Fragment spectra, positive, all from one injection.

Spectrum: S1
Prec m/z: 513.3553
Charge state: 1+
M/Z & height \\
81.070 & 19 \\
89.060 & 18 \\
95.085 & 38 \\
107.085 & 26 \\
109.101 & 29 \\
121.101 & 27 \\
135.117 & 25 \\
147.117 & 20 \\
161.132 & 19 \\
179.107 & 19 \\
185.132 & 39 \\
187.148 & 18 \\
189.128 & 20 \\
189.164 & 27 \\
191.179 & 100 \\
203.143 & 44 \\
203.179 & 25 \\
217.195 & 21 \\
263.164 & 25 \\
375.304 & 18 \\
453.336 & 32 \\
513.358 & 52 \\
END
Level 4: C32H48O5 | [M+H]+. Retention time: 7.5 min.
Peak formulas, by exact mass: 81.070 C6H9+; 95.085 C7H11+; 107.085 C8H11+; 109.101 C8H13+; 121.101 C9H13+; 135.117 C10H15+; 147.117 C11H15+; 161.132 C12H17+; 179.107 C11H15O2+; 185.132 C14H17+; 187.148 C14H19+; 189.164 C14H21+; 191.179 C14H23+; 203.143 C14H19O+; 203.179 C15H23+; 217.195 C16H25+; 263.164 C16H23O3+; 375.304 C28H39+; 453.336 C30H45O3+ loss of C2H4O2; 513.358 precursor

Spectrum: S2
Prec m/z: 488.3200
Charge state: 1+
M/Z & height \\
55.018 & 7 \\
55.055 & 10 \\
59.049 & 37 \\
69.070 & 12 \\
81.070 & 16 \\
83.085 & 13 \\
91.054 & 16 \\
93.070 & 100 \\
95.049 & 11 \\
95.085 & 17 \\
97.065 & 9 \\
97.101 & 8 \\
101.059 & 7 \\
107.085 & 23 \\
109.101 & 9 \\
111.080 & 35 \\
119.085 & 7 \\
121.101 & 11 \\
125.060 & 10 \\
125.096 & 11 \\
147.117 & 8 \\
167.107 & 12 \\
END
Ion C25H46NO8+; neutral C25H42O8, RDBE 5; structure open. Retention time: 6.4 min.
Peak formulas, by exact mass: 55.018 C3H3O+; 55.055 C4H7+; 59.049 C3H7O+; 69.070 C5H9+; 81.070 C6H9+; 83.085 C6H11+; 91.054 C7H7+; 93.070 C7H9+; 95.049 C6H7O+; 95.085 C7H11+; 97.065 C6H9O+; 97.101 C7H13+; 101.059 C5H9O2+; 107.085 C8H11+; 109.101 C8H13+; 111.080 C7H11O+; 119.085 C9H11+; 121.101 C9H13+; 125.060 C7H9O2+; 147.117 C11H15+; 167.107 C10H15O2+

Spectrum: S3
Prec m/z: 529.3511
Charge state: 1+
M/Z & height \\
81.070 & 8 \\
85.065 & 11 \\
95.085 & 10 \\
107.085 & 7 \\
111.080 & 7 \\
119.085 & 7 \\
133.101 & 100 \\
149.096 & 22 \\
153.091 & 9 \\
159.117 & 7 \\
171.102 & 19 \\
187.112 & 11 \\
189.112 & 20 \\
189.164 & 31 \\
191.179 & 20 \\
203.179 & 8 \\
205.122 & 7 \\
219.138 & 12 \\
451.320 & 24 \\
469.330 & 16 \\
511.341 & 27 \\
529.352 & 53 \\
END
Formula only (level 4): ion C32H49O6+; adduct uncertain. Retention time: 7.6 min.
Peak formulas, by exact mass: 81.070 C6H9+; 85.065 C5H9O+; 95.085 C7H11+; 107.085 C8H11+; 111.080 C7H11O+; 119.085 C9H11+; 133.101 C10H13+; 149.096 C10H13O+; 153.091 C9H13O2+; 159.117 C12H15+; 171.102 C9H15O3+; 187.112 C13H15O+; 189.112 C9H17O4+; 189.164 C14H21+; 191.179 C14H23+; 203.179 C15H23+; 205.122 C13H17O2+; 219.138 C14H19O2+; 451.320 C30H43O3+ loss of C2H6O3; 469.330 C30H45O4+ loss of C2H4O2; 511.341 C32H47O5+ loss of H2O; 529.352 precursor

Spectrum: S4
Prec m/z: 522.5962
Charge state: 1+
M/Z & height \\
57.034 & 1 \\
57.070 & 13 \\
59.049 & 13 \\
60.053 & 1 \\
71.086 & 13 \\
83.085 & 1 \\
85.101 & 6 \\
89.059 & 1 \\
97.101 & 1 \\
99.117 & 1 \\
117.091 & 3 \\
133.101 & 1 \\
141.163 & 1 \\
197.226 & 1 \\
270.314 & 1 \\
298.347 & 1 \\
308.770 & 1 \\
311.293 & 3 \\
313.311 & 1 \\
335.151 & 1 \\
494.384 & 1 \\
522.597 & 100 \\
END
Ion formula C36H76N+; adduct and structure open. Class: Organonitrogen compounds. Retention time: 9.6 min.
Peak formulas, by exact mass: 57.070 C4H9+; 71.086 C5H11+; 83.085 C6H11+; 85.101 C6H13+; 97.101 C7H13+; 99.117 C7H15+; 141.163 C10H21+; 197.226 C14H29+; 298.347 C20H44N+; 522.597 precursor

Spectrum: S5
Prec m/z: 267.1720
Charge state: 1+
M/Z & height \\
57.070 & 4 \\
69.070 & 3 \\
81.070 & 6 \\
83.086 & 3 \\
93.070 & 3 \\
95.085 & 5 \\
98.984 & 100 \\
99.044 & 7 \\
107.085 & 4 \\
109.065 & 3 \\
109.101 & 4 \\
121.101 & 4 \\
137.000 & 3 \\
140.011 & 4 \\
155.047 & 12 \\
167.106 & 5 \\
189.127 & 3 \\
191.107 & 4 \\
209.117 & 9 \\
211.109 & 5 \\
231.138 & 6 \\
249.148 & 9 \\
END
Ion C12H28O4P+, likely [M+H]+ of C12H27O4P; structure open. Retention time: 6.4 min.
Peak formulas, by exact mass: 81.070 C6H9+; 95.085 C7H11+; 98.984 H4O4P+; 155.047 C4H12O4P+; 211.109 C8H20O4P+ loss of C4H8

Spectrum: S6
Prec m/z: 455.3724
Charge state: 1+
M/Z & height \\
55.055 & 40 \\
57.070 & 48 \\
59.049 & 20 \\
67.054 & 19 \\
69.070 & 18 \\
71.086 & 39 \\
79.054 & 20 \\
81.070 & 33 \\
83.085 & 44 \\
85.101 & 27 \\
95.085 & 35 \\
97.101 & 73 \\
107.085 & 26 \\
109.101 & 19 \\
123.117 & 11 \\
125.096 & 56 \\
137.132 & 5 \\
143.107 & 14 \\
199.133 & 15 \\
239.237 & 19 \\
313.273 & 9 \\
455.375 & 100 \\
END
Best ion formula, uncertain: C27H51O5+. Class: Glycerolipids. Retention time: 8.6 min.
Peak formulas, by exact mass: 55.055 C4H7+; 57.070 C4H9+; 59.049 C3H7O+; 67.054 C5H7+; 69.070 C5H9+; 71.086 C5H11+; 79.054 C6H7+; 81.070 C6H9+; 83.085 C6H11+; 85.101 C6H13+; 95.085 C7H11+; 97.101 C7H13+; 107.085 C8H11+; 109.101 C8H13+; 123.117 C9H15+; 137.132 C10H17+; 143.107 C8H15O2+; 199.133 C11H19O3+; 239.237 C16H31O+; 313.273 C19H37O3+; 455.375 precursor

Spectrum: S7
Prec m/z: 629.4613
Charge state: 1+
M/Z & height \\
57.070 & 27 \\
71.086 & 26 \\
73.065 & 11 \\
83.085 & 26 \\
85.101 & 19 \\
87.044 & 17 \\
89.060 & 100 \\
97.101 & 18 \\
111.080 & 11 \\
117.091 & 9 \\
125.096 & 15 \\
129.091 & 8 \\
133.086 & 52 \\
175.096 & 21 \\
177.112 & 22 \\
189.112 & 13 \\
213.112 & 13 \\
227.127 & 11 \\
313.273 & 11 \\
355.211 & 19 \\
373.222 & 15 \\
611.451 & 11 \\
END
Best ion formula, uncertain: C35H65O9+. Retention time: 9.0 min.
Peak formulas, by exact mass: 57.070 C4H9+; 71.086 C5H11+; 73.065 C4H9O+; 83.085 C6H11+; 85.101 C6H13+; 87.044 C4H7O2+; 97.101 C7H13+; 111.080 C7H11O+; 117.091 C6H13O2+; 129.091 C7H13O2+; 175.096 C8H15O4+; 189.112 C9H17O4+; 213.112 C11H17O4+; 227.127 C12H19O4+; 313.273 C19H37O3+; 355.211 C19H31O6+; 373.222 C19H33O7+; 611.451 C35H63O8+ loss of H2O

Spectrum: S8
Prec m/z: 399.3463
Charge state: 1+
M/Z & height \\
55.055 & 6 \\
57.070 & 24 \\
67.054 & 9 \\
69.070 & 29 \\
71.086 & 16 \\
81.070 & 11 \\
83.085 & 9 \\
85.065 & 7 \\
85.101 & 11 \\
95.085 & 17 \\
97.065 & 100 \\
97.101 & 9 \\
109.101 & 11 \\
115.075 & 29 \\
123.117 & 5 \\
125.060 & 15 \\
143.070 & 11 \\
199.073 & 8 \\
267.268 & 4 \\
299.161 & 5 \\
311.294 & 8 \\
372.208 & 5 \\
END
Ion C24H47O4+, likely [M+H]+ of C24H46O4; structure open. Retention time: 8.6 min.
Peak formulas, by exact mass: 55.055 C4H7+; 57.070 C4H9+; 67.054 C5H7+; 69.070 C5H9+; 71.086 C5H11+; 81.070 C6H9+; 83.085 C6H11+; 85.065 C5H9O+; 85.101 C6H13+; 95.085 C7H11+; 97.065 C6H9O+; 97.101 C7H13+; 109.101 C8H13+; 115.075 C6H11O2+; 123.117 C9H15+; 125.060 C7H9O2+; 143.070 C7H11O3+; 267.268 C18H35O+; 311.294 C20H39O2+ loss of C4H8O2

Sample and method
Source given for the study: built environment
Instrument: Q Exactive
Study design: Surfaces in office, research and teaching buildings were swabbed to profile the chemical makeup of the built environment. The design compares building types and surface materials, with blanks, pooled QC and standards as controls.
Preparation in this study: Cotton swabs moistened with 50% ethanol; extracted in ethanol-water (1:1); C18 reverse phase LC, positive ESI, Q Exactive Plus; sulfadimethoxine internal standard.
Sample metadata: surface location: Table; setting: teaching building; extract: 50% ethanol; material: wood surface swab; method: C18 positive ESI Q Exactive Plus
Data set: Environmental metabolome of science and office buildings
Keywords: built environment
